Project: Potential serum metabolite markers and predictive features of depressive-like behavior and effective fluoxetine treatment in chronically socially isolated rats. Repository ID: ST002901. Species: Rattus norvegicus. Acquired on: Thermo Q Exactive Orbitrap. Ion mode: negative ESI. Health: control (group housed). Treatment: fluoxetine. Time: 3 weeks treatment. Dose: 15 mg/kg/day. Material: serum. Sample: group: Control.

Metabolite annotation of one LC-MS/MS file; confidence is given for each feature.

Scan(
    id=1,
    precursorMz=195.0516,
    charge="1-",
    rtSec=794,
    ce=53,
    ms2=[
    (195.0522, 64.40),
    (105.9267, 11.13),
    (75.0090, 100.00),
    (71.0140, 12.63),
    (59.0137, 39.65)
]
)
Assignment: Composition C6H11O7-; not identified further. (p = 0.92).
Peak assignments: 195.0522 C6H11O7- (precursor) | 75.0090 C2H3O3- | 71.0140 C3H3O2- | 59.0137 C2H3O2-

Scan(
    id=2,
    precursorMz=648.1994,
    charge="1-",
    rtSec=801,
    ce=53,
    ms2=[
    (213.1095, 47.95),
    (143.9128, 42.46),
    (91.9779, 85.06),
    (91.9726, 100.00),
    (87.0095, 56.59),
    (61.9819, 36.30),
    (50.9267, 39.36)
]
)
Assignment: Not annotated.

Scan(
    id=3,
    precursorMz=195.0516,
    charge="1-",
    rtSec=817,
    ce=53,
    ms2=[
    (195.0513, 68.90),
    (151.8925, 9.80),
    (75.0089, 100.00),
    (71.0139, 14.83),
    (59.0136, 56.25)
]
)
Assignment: Composition C6H11O7-; not identified further. (p = 0.92).
Peak assignments: 195.0513 C6H11O7- (precursor) | 75.0089 C2H3O3- | 71.0139 C3H3O2- | 59.0136 C2H3O2-

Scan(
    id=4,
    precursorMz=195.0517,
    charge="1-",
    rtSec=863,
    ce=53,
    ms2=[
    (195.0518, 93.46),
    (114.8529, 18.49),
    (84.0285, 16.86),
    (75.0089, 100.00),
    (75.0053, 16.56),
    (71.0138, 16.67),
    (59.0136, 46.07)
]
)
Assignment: Composition C6H11O7-; not identified further. (p = 0.92).
Peak assignments: 195.0518 C6H11O7- (precursor) | 75.0089 C2H3O3- | 71.0138 C3H3O2- | 59.0136 C2H3O2-

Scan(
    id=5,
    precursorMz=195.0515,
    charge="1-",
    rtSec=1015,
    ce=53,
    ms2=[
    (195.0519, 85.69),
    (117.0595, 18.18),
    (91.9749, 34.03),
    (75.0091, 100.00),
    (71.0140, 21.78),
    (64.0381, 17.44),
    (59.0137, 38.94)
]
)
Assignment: Composition C6H11O7-; not identified further. (p = 0.92).
Peak assignments: 195.0519 C6H11O7- (precursor) | 75.0091 C2H3O3- | 71.0140 C3H3O2- | 59.0137 C2H3O2-
